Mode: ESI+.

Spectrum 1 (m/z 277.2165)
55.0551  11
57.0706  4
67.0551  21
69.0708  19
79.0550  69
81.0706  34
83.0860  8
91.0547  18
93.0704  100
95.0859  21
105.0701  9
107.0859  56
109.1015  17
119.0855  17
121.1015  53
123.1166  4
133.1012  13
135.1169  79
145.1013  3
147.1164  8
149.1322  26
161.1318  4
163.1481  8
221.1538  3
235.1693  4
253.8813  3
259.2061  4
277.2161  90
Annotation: Composition C18H29O2+; not identified further. Likely class: Fatty Acyls. (p = 1.00). RT = 238 s

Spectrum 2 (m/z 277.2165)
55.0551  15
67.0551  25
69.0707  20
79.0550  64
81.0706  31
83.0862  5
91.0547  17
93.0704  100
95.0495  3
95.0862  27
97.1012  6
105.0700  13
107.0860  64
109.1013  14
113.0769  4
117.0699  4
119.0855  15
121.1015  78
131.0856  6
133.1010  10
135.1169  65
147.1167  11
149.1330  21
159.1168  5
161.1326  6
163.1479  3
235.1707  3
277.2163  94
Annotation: Composition C18H29O2+; not identified further. Likely class: Fatty Acyls. (p = 1.00). RT = 242 s

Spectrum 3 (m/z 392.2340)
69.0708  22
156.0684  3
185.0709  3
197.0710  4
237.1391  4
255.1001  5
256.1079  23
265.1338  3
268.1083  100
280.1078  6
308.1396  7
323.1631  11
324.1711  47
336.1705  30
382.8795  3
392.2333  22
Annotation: Likely formula C24H29N3O2 ([M+H]+, ion C24H30N3O2+). Likely class: Carboxylic acids and derivatives. (p = 0.96). RT = 244 s.
Chance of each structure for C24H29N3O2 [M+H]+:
  isoechinulin A, C=CC(C)(C)c1[nH]c2ccc(CC=C(C)C)cc2c1C=C1NC(=O)C(C)NC1=O: 10%
  Neoechinulin D, C=CC(C)(C)c1[nH]c2cc(CC=C(C)C)ccc2c1C=C1N=C(O)C(C)N=C1O: 4%
  none of these: 86%

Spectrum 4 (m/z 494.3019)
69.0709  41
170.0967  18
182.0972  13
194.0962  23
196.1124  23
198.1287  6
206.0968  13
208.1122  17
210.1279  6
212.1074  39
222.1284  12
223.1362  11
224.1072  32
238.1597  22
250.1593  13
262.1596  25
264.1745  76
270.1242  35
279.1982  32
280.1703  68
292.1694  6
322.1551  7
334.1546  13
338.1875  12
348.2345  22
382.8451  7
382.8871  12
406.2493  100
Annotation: Composition C29H40N3O4+; not identified further. Another ion of the same compound would help confirm this. (p = 0.90). RT = 245 s

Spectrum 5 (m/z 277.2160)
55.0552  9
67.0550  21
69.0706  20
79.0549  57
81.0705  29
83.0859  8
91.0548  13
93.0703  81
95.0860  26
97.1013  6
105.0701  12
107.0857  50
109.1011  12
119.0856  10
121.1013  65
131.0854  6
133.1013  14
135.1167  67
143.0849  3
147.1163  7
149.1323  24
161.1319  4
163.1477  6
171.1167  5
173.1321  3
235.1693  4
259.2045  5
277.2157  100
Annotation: [M+H-H2O]+ of FA 18:3;O, C18H30O3; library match, given at the level the spectrum supports. Compound class: fatty acid. RT = 250 s

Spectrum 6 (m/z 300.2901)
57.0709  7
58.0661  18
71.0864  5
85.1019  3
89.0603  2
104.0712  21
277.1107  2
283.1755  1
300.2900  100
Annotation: Composition C18H38NO2+; not identified further. (p = 1.00). RT = 252 s.
Chance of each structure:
  laurcetium, CCCCCCCCCCCC[N+](C)(C)CC(=O)OCC as [M]+: 6%
  carboxymethyl-dimethyl-tetradecylazanium, CCCCCCCCCCCCCC[N+](C)(C)CC(=O)O as [M+H]+: 4%
  none of these: 90%

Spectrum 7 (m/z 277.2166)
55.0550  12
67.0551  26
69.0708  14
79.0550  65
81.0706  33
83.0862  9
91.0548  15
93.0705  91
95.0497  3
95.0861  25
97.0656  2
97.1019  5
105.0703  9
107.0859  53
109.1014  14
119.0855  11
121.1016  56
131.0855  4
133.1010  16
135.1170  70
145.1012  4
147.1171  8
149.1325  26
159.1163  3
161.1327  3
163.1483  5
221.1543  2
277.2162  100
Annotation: Composition C18H29O2+; not identified further. Likely class: Fatty Acyls. (p = 1.00). RT = 253 s

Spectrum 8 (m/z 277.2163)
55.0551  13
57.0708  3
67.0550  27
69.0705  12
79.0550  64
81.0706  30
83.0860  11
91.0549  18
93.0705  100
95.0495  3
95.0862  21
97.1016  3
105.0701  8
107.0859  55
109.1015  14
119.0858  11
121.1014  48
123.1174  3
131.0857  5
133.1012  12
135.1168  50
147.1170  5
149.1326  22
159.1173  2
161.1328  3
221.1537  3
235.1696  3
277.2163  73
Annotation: Composition C18H29O2+; not identified further. Likely class: Fatty Acyls. (p = 1.00). RT = 255 s

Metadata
Source: Trichosanthes ovigera
Acquired on: Q Exactive
Study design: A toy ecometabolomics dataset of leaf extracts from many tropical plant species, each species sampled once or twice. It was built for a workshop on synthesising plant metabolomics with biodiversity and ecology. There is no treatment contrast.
Run details: extract: ethyl acetate (100%); material: leaves; method: Q Exactive, reverse phase C18, ESI positive
Title: sdiv ecometabolomics toydataset
